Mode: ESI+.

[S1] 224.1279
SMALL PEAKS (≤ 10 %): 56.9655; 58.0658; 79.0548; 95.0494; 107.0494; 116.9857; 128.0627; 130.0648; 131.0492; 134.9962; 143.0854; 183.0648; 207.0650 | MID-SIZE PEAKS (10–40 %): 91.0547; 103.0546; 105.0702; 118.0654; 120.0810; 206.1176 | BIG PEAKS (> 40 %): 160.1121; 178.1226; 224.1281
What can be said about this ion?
Composition C12H18NO3+; not identified further. Class: Carboxylic acids and derivatives. Estimated probability 1.00. CE 27.5.
Peak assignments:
- 79.0548 C6H7+
- 91.0547 C7H7+
- 103.0546 C8H7+
- 105.0702 C8H9+
- 107.0494 C7H7O+
- 118.0654 C8H8N+
- 120.0810 C8H10N+
- 160.1121 C11H14N+ loss of CH2O2 + H2O
- 178.1226 C11H16NO+ loss of CH2O2
- 206.1176 C12H16NO2+ loss of H2O
- 224.1281 C12H18NO3+ (precursor)

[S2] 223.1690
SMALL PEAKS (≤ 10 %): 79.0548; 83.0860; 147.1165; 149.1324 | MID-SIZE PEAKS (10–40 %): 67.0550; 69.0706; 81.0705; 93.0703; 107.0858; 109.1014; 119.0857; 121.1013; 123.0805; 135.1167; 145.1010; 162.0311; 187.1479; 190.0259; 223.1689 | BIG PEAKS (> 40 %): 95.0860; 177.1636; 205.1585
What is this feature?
Composition C14H23O2+; not identified further. Estimated probability 1.00. CE 27.5.
Peak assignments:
- 67.0550 C5H7+
- 69.0706 C5H9+
- 79.0548 C6H7+
- 81.0705 C6H9+
- 83.0860 C6H11+
- 93.0703 C7H9+
- 95.0860 C7H11+
- 107.0858 C8H11+
- 109.1014 C8H13+
- 119.0857 C9H11+
- 121.1013 C9H13+
- 123.0805 C8H11O+
- 135.1167 C10H15+ loss of C4H8O2
- 145.1010 C11H13+ loss of C3H10O2
- 147.1165 C11H15+ loss of C3H8O2
- 149.1324 C11H17+ loss of C3H6O2
- 177.1636 C13H21+ loss of CH2O2
- 187.1479 C14H19+ loss of 2 H2O
- 205.1585 C14H21O+ loss of H2O
- 223.1689 C14H23O2+ (precursor)

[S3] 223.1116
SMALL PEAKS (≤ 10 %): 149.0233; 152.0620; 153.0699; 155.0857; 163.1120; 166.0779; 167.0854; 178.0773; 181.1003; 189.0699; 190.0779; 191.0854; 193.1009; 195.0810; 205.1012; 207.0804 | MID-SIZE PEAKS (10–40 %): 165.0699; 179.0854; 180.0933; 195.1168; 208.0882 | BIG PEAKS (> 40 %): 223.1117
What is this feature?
Composition C16H15O+; not identified further. Estimated probability 1.00. CE 27.5.
Peak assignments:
- 153.0699 C12H9+ loss of C4H6O
- 155.0857 C12H11+ loss of C4H4O
- 165.0699 C13H9+ loss of C3H6O
- 167.0854 C13H11+ loss of C3H4O
- 179.0854 C14H11+ loss of C2H4O
- 180.0933 C14H12+•
- 189.0699 C15H9+ loss of CH6O
- 191.0854 C15H11+ loss of CH4O
- 193.1009 C15H13+ loss of CH2O
- 195.0810 C14H11O+ loss of C2H4
- 195.1168 C15H15+ loss of CO
- 205.1012 C16H13+ loss of H2O
- 207.0804 C15H11O+ loss of CH4
- 208.0882 C15H12O+•
- 223.1117 C16H15O+ (precursor)

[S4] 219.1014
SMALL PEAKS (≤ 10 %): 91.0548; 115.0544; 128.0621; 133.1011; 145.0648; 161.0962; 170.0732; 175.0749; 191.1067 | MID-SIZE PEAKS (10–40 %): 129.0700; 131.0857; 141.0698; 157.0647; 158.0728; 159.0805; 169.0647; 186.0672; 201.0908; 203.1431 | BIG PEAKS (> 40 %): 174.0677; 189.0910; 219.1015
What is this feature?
Composition C13H15O3+; not identified further. Estimated probability 1.00. CE 27.5.
Peak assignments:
- 91.0548 C7H7+
- 115.0544 C9H7+
- 128.0621 C10H8+•
- 129.0700 C10H9+ loss of C3H6O3
- 131.0857 C10H11+ loss of C3H4O3
- 133.1011 C10H13+ loss of C3H2O3
- 141.0698 C11H9+ loss of C2H6O3
- 145.0648 C10H9O+ loss of C3H6O2
- 157.0647 C11H9O+ loss of C2H6O2
- 158.0728 C11H10O+•
- 159.0805 C11H11O+ loss of C2H4O2
- 161.0962 C11H13O+ loss of C2H2O2
- 169.0647 C12H9O+ loss of CH6O2
- 174.0677 C11H10O2+•
- 175.0749 C11H11O2+ loss of C2H4O
- 186.0672 C12H10O2+•
- 189.0910 C12H13O2+ loss of CH2O
- 191.1067 C12H15O2+ loss of CO
- 201.0908 C13H13O2+ loss of H2O
- 219.1015 C13H15O3+ (precursor)

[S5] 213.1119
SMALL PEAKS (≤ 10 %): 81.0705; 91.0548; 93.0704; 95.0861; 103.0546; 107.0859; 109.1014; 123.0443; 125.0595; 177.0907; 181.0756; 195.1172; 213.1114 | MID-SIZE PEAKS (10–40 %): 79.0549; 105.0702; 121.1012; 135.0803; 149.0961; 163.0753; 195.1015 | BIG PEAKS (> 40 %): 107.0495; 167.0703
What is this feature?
Composition C11H17O4+; not identified further. Estimated probability 1.00. CE 27.5.
Peak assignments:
- 79.0549 C6H7+
- 81.0705 C6H9+
- 91.0548 C7H7+
- 93.0704 C7H9+
- 95.0861 C7H11+
- 103.0546 C8H7+
- 105.0702 C8H9+
- 107.0495 C7H7O+
- 107.0859 C8H11+
- 109.1014 C8H13+
- 121.1012 C9H13+ loss of C2H4O4
- 123.0443 C7H7O2+ loss of C4H10O2
- 125.0595 C7H9O2+ loss of C4H8O2
- 135.0803 C9H11O+ loss of C2H6O3
- 149.0961 C10H13O+ loss of CH2O2 + H2O
- 163.0753 C10H11O2+ loss of CH6O2
- 167.0703 C9H11O3+ loss of C2H6O
- 177.0907 C11H13O2+ loss of 2 H2O
- 195.1015 C11H15O3+ loss of H2O
- 213.1114 C11H17O4+ (precursor)

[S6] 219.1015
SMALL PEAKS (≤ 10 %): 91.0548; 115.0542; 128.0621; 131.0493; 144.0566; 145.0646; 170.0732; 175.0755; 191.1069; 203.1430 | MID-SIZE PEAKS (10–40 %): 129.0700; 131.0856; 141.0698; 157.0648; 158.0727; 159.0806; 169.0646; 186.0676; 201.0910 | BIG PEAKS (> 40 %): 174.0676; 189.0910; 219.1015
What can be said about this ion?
Composition C13H15O3+; not identified further. Estimated probability 1.00. CE 27.5.
Peak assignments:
- 91.0548 C7H7+
- 115.0542 C9H7+
- 129.0700 C10H9+ loss of C3H6O3
- 131.0493 C9H7O+ loss of C4H8O2
- 131.0856 C10H11+ loss of C3H4O3
- 141.0698 C11H9+ loss of C2H6O3
- 145.0646 C10H9O+ loss of C3H6O2
- 157.0648 C11H9O+ loss of C2H6O2
- 158.0727 C11H10O+•
- 159.0806 C11H11O+ loss of C2H4O2
- 169.0646 C12H9O+ loss of CH6O2
- 174.0676 C11H10O2+•
- 175.0755 C11H11O2+ loss of C2H4O
- 186.0676 C12H10O2+•
- 189.0910 C12H13O2+ loss of CH2O
- 191.1069 C12H15O2+ loss of CO
- 201.0910 C13H13O2+ loss of H2O
- 219.1015 C13H15O3+ (precursor)

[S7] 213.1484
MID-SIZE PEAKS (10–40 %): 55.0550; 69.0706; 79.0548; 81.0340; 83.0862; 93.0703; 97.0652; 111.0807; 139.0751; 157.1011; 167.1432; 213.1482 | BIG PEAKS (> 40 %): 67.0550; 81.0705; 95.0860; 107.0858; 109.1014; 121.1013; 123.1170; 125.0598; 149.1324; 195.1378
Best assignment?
Composition C12H21O3+; not identified further. Estimated probability 1.00. CE 27.5.
Peak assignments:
- 55.0550 C4H7+
- 67.0550 C5H7+
- 69.0706 C5H9+
- 79.0548 C6H7+
- 81.0340 C5H5O+
- 81.0705 C6H9+
- 83.0862 C6H11+
- 93.0703 C7H9+
- 95.0860 C7H11+
- 97.0652 C6H9O+
- 107.0858 C8H11+
- 109.1014 C8H13+
- 111.0807 C7H11O+
- 121.1013 C9H13+ loss of C3H8O3
- 123.1170 C9H15+ loss of C3H6O3
- 125.0598 C7H9O2+ loss of C5H12O
- 139.0751 C8H11O2+ loss of C4H10O
- 149.1324 C11H17+ loss of CH2O2 + H2O
- 167.1432 C11H19O+ loss of CH2O2
- 195.1378 C12H19O2+ loss of H2O
- 213.1482 C12H21O3+ (precursor)

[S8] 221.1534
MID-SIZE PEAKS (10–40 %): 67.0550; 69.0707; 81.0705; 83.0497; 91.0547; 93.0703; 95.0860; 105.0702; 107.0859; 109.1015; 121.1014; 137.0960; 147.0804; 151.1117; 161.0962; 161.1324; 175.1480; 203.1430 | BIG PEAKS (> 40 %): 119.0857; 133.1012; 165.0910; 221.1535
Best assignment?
Composition C14H21O2+; not identified further. Estimated probability 1.00. CE 27.5.
Peak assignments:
- 67.0550 C5H7+
- 69.0707 C5H9+
- 81.0705 C6H9+
- 83.0497 C5H7O+
- 91.0547 C7H7+
- 93.0703 C7H9+
- 95.0860 C7H11+
- 105.0702 C8H9+
- 107.0859 C8H11+
- 109.1015 C8H13+
- 119.0857 C9H11+
- 121.1014 C9H13+
- 133.1012 C10H13+ loss of C4H8O2
- 137.0960 C9H13O+ loss of C5H8O
- 147.0804 C10H11O+ loss of C4H10O
- 151.1117 C10H15O+ loss of C4H6O
- 161.0962 C11H13O+ loss of C3H8O
- 161.1324 C12H17+ loss of C2H4O2
- 165.0910 C10H13O2+ loss of C4H8
- 175.1480 C13H19+ loss of CH2O2
- 203.1430 C14H19O+ loss of H2O
- 221.1535 C14H21O2+ (precursor)

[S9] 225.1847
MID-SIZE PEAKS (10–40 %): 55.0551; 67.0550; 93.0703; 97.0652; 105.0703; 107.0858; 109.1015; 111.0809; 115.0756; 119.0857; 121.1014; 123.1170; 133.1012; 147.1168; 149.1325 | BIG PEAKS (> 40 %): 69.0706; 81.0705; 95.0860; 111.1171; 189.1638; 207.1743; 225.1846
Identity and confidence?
Composition C14H25O2+; not identified further. Estimated probability 1.00. CE 27.5.
Peak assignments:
- 55.0551 C4H7+
- 67.0550 C5H7+
- 69.0706 C5H9+
- 81.0705 C6H9+
- 93.0703 C7H9+
- 95.0860 C7H11+
- 97.0652 C6H9O+
- 105.0703 C8H9+
- 107.0858 C8H11+
- 109.1015 C8H13+
- 111.0809 C7H11O+
- 111.1171 C8H15+
- 115.0756 C6H11O2+
- 119.0857 C9H11+
- 121.1014 C9H13+
- 123.1170 C9H15+
- 147.1168 C11H15+ loss of C3H10O2
- 149.1325 C11H17+ loss of C3H8O2
- 189.1638 C14H21+ loss of 2 H2O
- 207.1743 C14H23O+ loss of H2O
- 225.1846 C14H25O2+ (precursor)

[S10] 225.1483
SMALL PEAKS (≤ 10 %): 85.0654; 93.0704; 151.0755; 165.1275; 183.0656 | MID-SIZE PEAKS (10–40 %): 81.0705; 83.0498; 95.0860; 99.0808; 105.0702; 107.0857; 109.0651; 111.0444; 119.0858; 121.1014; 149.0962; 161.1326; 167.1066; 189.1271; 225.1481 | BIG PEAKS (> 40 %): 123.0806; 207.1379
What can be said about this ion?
C13H21O3+; most likely C13H20O3 as [M+H]+. No structure assigned. Estimated probability 0.90. CE 27.5.
Peak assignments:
- 81.0705 C6H9+
- 83.0498 C5H7O+
- 85.0654 C5H9O+
- 93.0704 C7H9+
- 95.0860 C7H11+
- 99.0808 C6H11O+
- 105.0702 C8H9+
- 107.0857 C8H11+
- 109.0651 C7H9O+
- 111.0444 C6H7O2+
- 119.0858 C9H11+
- 121.1014 C9H13+
- 123.0806 C8H11O+
- 149.0962 C10H13O+ loss of C3H8O2
- 151.0755 C9H11O2+ loss of C4H10O
- 161.1326 C12H17+ loss of CH2O2 + H2O
- 165.1275 C11H17O+ loss of C2H4O2
- 167.1066 C10H15O2+ loss of C3H6O
- 189.1271 C13H17O+ loss of 2 H2O
- 207.1379 C13H19O2+ loss of H2O
- 225.1481 C13H21O3+ (precursor)

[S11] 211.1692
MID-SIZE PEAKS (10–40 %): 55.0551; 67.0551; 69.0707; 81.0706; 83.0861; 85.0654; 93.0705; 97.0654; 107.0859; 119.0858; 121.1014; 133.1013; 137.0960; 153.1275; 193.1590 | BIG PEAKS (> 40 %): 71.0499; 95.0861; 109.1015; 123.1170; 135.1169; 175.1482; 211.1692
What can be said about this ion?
C13H23O2+; most likely C13H22O2 as [M+H]+. No structure assigned. Estimated probability 0.97. CE 27.5.
Peak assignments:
- 55.0551 C4H7+
- 67.0551 C5H7+
- 69.0707 C5H9+
- 71.0499 C4H7O+
- 81.0706 C6H9+
- 83.0861 C6H11+
- 85.0654 C5H9O+
- 93.0705 C7H9+
- 95.0861 C7H11+
- 97.0654 C6H9O+
- 107.0859 C8H11+
- 109.1015 C8H13+
- 121.1014 C9H13+ loss of C4H10O2
- 123.1170 C9H15+ loss of C4H8O2
- 133.1013 C10H13+ loss of C3H10O2
- 135.1169 C10H15+ loss of C3H8O2
- 137.0960 C9H13O+ loss of C4H10O
- 153.1275 C10H17O+ loss of C3H6O
- 175.1482 C13H19+ loss of 2 H2O
- 193.1590 C13H21O+ loss of H2O
- 211.1692 C13H23O2+ (precursor)

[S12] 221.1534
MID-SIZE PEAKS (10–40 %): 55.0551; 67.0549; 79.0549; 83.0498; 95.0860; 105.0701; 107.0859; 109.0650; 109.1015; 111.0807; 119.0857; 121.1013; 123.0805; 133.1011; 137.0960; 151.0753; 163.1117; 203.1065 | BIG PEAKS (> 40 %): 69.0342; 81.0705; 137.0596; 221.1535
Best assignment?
Composition C14H21O2+; not identified further. Estimated probability 1.00. CE 27.5.
Peak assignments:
- 55.0551 C4H7+
- 67.0549 C5H7+
- 69.0342 C4H5O+
- 79.0549 C6H7+
- 81.0705 C6H9+
- 83.0498 C5H7O+
- 95.0860 C7H11+
- 105.0701 C8H9+
- 107.0859 C8H11+
- 109.0650 C7H9O+
- 109.1015 C8H13+
- 111.0807 C7H11O+
- 119.0857 C9H11+
- 121.1013 C9H13+
- 123.0805 C8H11O+ loss of C6H10O
- 133.1011 C10H13+ loss of C4H8O2
- 137.0596 C8H9O2+ loss of C6H12
- 137.0960 C9H13O+ loss of C5H8O
- 151.0753 C9H11O2+ loss of C5H10
- 163.1117 C11H15O+ loss of C3H6O
- 221.1535 C14H21O2+ (precursor)

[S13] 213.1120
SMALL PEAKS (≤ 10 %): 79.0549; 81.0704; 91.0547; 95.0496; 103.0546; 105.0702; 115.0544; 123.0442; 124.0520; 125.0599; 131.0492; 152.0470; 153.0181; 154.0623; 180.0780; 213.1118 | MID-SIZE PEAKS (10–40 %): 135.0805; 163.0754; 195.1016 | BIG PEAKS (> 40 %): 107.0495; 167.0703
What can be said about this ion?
Composition C11H17O4+; not identified further. Estimated probability 1.00. CE 27.5.
Peak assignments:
- 79.0549 C6H7+
- 91.0547 C7H7+
- 103.0546 C8H7+
- 105.0702 C8H9+
- 107.0495 C7H7O+
- 123.0442 C7H7O2+ loss of C4H10O2
- 135.0805 C9H11O+ loss of C2H6O3
- 163.0754 C10H11O2+ loss of CH6O2
- 167.0703 C9H11O3+ loss of C2H6O
- 195.1016 C11H15O3+ loss of H2O
- 213.1118 C11H17O4+ (precursor)

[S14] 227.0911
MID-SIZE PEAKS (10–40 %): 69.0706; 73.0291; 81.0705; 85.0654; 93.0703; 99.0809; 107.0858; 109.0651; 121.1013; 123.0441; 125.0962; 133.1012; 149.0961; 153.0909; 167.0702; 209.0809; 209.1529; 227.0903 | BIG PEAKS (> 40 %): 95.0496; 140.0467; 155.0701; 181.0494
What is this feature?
C11H15O5+; most likely C11H14O5 as [M+H]+. No structure assigned. Estimated probability 0.91. CE 27.5.
Possible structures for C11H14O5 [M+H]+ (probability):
- COc1cc(C(=O)CCO)cc(OC)c1O, p=0.44
- COc1cc(C(=O)CCO)cc(CO)c1O, p=0.03
- not listed, p=0.53
Peak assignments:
- 69.0706 C5H9+
- 73.0291 C3H5O2+
- 81.0705 C6H9+
- 85.0654 C5H9O+
- 93.0703 C7H9+
- 95.0496 C6H7O+
- 99.0809 C6H11O+
- 107.0858 C8H11+
- 109.0651 C7H9O+
- 121.1013 C9H13+
- 123.0441 C7H7O2+
- 125.0962 C8H13O+
- 140.0467 C7H8O3+•
- 149.0961 C10H13O+ loss of CH2O4
- 153.0909 C9H13O2+ loss of C2H2O3
- 155.0701 C8H11O3+ loss of C3H4O2
- 167.0702 C9H11O3+ loss of C2H4O2
- 181.0494 C9H9O4+ loss of C2H6O
- 209.0809 C11H13O4+ loss of H2O
- 227.0903 C11H15O5+ (precursor)

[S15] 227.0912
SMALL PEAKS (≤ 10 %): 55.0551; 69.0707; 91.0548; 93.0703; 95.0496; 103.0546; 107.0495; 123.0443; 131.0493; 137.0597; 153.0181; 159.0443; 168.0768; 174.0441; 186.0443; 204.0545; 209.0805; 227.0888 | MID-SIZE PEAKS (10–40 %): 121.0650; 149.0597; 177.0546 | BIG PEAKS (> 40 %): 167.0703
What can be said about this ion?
C11H15O5+; most likely C11H14O5 as [M+H]+. No structure assigned. Estimated probability 0.95. CE 27.5.
Peak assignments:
- 91.0548 C7H7+
- 95.0496 C6H7O+
- 103.0546 C8H7+
- 107.0495 C7H7O+
- 121.0650 C8H9O+
- 123.0443 C7H7O2+
- 131.0493 C9H7O+ loss of C2H8O4
- 137.0597 C8H9O2+ loss of C3H6O3
- 149.0597 C9H9O2+ loss of C2H6O3
- 167.0703 C9H11O3+ loss of C2H4O2
- 177.0546 C10H9O3+ loss of CH6O2
- 209.0805 C11H13O4+ loss of H2O

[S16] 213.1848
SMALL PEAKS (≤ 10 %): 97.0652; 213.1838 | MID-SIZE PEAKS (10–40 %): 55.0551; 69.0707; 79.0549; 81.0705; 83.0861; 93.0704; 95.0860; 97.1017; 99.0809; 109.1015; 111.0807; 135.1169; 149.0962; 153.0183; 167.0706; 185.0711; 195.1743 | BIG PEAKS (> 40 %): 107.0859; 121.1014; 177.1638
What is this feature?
Composition C13H25O2+; not identified further. Estimated probability 1.00. CE 27.5.
Peak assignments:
- 55.0551 C4H7+
- 69.0707 C5H9+
- 79.0549 C6H7+
- 81.0705 C6H9+
- 83.0861 C6H11+
- 93.0704 C7H9+
- 95.0860 C7H11+
- 97.0652 C6H9O+
- 97.1017 C7H13+
- 99.0809 C6H11O+
- 107.0859 C8H11+
- 109.1015 C8H13+
- 111.0807 C7H11O+
- 135.1169 C10H15+ loss of C3H10O2
- 177.1638 C13H21+ loss of 2 H2O
- 195.1743 C13H23O+ loss of H2O
- 213.1838 C13H25O2+ (precursor)

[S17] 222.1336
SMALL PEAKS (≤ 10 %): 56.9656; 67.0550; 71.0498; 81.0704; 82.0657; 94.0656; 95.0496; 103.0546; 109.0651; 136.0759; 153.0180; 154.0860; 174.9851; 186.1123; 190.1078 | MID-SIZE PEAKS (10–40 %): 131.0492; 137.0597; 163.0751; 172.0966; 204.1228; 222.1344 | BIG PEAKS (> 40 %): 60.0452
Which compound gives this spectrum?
C9H20NO5+; most likely C9H19NO5 as [M+H]+. No structure assigned. Estimated probability 0.96. CE 27.5.
Peak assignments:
- 60.0452 C2H6NO+
- 67.0550 C5H7+
- 71.0498 C4H7O+
- 81.0704 C6H9+
- 82.0657 C5H8N+
- 94.0656 C6H8N+
- 95.0496 C6H7O+
- 103.0546 C8H7+
- 136.0759 C8H10NO+ loss of CH10O4
- 137.0597 C8H9O2+ loss of CH11NO3
- 154.0860 C8H12NO2+ loss of CH8O3
- 172.0966 C8H14NO3+ loss of CH6O2
- 186.1123 C9H16NO3+ loss of 2 H2O
- 190.1078 C8H16NO4+ loss of CH4O
- 204.1228 C9H18NO4+ loss of H2O
- 222.1344 C9H20NO5+ (precursor)

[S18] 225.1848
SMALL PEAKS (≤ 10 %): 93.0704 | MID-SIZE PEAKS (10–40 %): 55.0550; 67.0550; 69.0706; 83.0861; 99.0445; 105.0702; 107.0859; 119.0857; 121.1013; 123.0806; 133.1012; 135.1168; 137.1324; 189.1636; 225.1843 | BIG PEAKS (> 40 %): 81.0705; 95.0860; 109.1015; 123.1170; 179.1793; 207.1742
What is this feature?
Composition C14H25O2+; not identified further. Estimated probability 1.00. CE 27.5.
Peak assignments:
- 55.0550 C4H7+
- 67.0550 C5H7+
- 69.0706 C5H9+
- 81.0705 C6H9+
- 83.0861 C6H11+
- 93.0704 C7H9+
- 95.0860 C7H11+
- 99.0445 C5H7O2+
- 105.0702 C8H9+
- 107.0859 C8H11+
- 109.1015 C8H13+
- 119.0857 C9H11+
- 121.1013 C9H13+
- 123.0806 C8H11O+
- 123.1170 C9H15+
- 135.1168 C10H15+ loss of C4H10O2
- 137.1324 C10H17+ loss of C4H8O2
- 179.1793 C13H23+ loss of CH2O2
- 189.1636 C14H21+ loss of 2 H2O
- 207.1742 C14H23O+ loss of H2O
- 225.1843 C14H25O2+ (precursor)

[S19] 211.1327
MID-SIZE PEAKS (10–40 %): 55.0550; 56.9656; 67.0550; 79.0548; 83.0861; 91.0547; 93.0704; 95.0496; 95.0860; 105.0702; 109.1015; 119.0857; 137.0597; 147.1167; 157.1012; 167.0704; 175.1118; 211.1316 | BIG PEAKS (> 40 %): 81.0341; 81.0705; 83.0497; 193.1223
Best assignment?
Composition C12H19O3+; not identified further. Estimated probability 1.00. CE 27.5.
Possible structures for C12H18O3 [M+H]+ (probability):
- 2-furan-octanoic acid, O=C(O)CCCCCCCc1ccco1, p=0.47
- not listed, p=0.53
Peak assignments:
- 55.0550 C4H7+
- 67.0550 C5H7+
- 79.0548 C6H7+
- 81.0341 C5H5O+
- 81.0705 C6H9+
- 83.0497 C5H7O+
- 83.0861 C6H11+
- 91.0547 C7H7+
- 93.0704 C7H9+
- 95.0496 C6H7O+
- 95.0860 C7H11+
- 105.0702 C8H9+
- 109.1015 C8H13+
- 119.0857 C9H11+ loss of C3H8O3
- 137.0597 C8H9O2+ loss of C4H10O
- 147.1167 C11H15+ loss of CH2O2 + H2O
- 157.1012 C12H13+ loss of 3 H2O
- 167.0704 C9H11O3+ loss of C3H8
- 175.1118 C12H15O+ loss of 2 H2O
- 193.1223 C12H17O2+ loss of H2O
- 211.1316 C12H19O3+ (precursor)

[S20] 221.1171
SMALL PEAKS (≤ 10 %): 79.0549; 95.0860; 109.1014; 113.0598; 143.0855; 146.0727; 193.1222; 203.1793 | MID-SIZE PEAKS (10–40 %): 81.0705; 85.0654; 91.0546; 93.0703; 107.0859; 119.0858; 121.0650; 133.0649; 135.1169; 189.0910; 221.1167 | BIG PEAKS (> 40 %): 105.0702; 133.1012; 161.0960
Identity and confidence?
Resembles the [M+H-H2O]+ spectrum of Methyl jasmonate (CCC=CCC1C(=O)CCC1CC(=O)OC, m/z 207.1380); the precursor differs by +O -H2. (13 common, 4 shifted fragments) That gives C13H17O3+. The formula is firmer than the structure. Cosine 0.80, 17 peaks. CE 27.5.
Peak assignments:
- 79.0549 C6H7+
- 81.0705 C6H9+
- 91.0546 C7H7+
- 93.0703 C7H9+
- 105.0702 C8H9+
- 107.0859 C8H11+
- 119.0858 C9H11+
- 121.0650 C8H9O+
- 133.0649 C9H9O+ loss of C4H8O2
- 133.1012 C10H13+ loss of C3H4O3
- 161.0960 C11H13O+ loss of C2H4O2
- 189.0910 C12H13O2+ loss of CH4O
- 221.1167 C13H17O3+ (precursor)

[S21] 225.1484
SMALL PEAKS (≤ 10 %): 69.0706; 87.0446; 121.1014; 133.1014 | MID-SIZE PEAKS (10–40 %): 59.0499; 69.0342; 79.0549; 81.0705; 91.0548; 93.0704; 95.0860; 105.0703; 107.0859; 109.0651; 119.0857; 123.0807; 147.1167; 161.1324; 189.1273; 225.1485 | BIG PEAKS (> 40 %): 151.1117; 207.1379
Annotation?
C13H21O3+; most likely C13H20O3 as [M+H]+. No structure assigned. Estimated probability 0.89. CE 27.5.
Peak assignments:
- 59.0499 C3H7O+
- 69.0342 C4H5O+
- 69.0706 C5H9+
- 79.0549 C6H7+
- 81.0705 C6H9+
- 87.0446 C4H7O2+
- 91.0548 C7H7+
- 93.0704 C7H9+
- 95.0860 C7H11+
- 105.0703 C8H9+
- 107.0859 C8H11+
- 109.0651 C7H9O+
- 119.0857 C9H11+
- 121.1014 C9H13+
- 123.0807 C8H11O+
- 133.1014 C10H13+ loss of C3H8O3
- 147.1167 C11H15+ loss of C2H6O3
- 151.1117 C10H15O+ loss of C3H6O2
- 161.1324 C12H17+ loss of CH2O2 + H2O
- 189.1273 C13H17O+ loss of 2 H2O
- 207.1379 C13H19O2+ loss of H2O
- 225.1485 C13H21O3+ (precursor)

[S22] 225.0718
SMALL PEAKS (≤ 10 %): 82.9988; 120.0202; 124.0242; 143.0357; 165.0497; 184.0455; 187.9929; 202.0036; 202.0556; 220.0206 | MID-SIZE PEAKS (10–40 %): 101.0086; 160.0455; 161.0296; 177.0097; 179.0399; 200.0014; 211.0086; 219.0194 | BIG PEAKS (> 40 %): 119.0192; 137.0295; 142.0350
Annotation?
No confident match or formula. CE 27.5.

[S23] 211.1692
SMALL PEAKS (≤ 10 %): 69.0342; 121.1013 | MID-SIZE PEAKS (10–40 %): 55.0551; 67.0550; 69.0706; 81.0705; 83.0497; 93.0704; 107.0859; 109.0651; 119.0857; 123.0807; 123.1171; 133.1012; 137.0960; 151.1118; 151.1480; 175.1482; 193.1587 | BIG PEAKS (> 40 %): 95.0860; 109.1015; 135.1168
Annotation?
C13H23O2+; most likely C13H22O2 as [M+H]+. No structure assigned. Estimated probability 0.83. CE 27.5.
Peak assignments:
- 55.0551 C4H7+
- 67.0550 C5H7+
- 69.0342 C4H5O+
- 69.0706 C5H9+
- 81.0705 C6H9+
- 83.0497 C5H7O+
- 93.0704 C7H9+
- 95.0860 C7H11+
- 107.0859 C8H11+
- 109.0651 C7H9O+
- 109.1015 C8H13+
- 121.1013 C9H13+ loss of C4H10O2
- 123.0807 C8H11O+ loss of C5H12O
- 123.1171 C9H15+ loss of C4H8O2
- 133.1012 C10H13+ loss of C3H10O2
- 135.1168 C10H15+ loss of C3H8O2
- 137.0960 C9H13O+ loss of C4H10O
- 151.1118 C10H15O+ loss of C3H8O
- 151.1480 C11H19+ loss of C2H4O2
- 175.1482 C13H19+ loss of 2 H2O
- 193.1587 C13H21O+ loss of H2O

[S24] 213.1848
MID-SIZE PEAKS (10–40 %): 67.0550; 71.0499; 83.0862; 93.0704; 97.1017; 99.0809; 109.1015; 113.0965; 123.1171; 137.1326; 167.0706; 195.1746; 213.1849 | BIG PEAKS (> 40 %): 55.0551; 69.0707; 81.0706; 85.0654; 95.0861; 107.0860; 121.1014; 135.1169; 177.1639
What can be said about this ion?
C13H25O2+; most likely C13H24O2 as [M+H]+. No structure assigned. Estimated probability 0.90. CE 27.5.
Peak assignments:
- 55.0551 C4H7+
- 67.0550 C5H7+
- 69.0707 C5H9+
- 71.0499 C4H7O+
- 81.0706 C6H9+
- 83.0862 C6H11+
- 85.0654 C5H9O+
- 93.0704 C7H9+
- 95.0861 C7H11+
- 97.1017 C7H13+
- 99.0809 C6H11O+
- 107.0860 C8H11+
- 109.1015 C8H13+
- 113.0965 C7H13O+
- 123.1171 C9H15+ loss of C4H10O2
- 135.1169 C10H15+ loss of C3H10O2
- 137.1326 C10H17+ loss of C3H8O2
- 177.1639 C13H21+ loss of 2 H2O
- 195.1746 C13H23O+ loss of H2O
- 213.1849 C13H25O2+ (precursor)

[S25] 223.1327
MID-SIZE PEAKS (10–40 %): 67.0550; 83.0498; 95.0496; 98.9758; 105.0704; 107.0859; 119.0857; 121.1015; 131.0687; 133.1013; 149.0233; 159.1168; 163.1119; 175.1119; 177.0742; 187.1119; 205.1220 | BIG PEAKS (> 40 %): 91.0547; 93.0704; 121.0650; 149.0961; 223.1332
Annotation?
Composition C13H19O3+; not identified further. Estimated probability 1.00. CE 27.5.
Peak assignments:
- 67.0550 C5H7+
- 83.0498 C5H7O+
- 91.0547 C7H7+
- 93.0704 C7H9+
- 95.0496 C6H7O+
- 105.0704 C8H9+
- 107.0859 C8H11+
- 119.0857 C9H11+
- 121.0650 C8H9O+
- 121.1015 C9H13+
- 133.1013 C10H13+ loss of C3H6O3
- 149.0961 C10H13O+ loss of C3H6O2
- 159.1168 C12H15+ loss of CH2O2 + H2O
- 163.1119 C11H15O+ loss of C2H4O2
- 175.1119 C12H15O+ loss of CH4O2
- 187.1119 C13H15O+ loss of 2 H2O
- 205.1220 C13H17O2+ loss of H2O
- 223.1332 C13H19O3+ (precursor)

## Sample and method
Organism listed for the study: Vernicia fordii
Acquired on: Q Exactive
Data set: Reference metabolome of Vernicia fordii, several tissues, redundant spectra removed
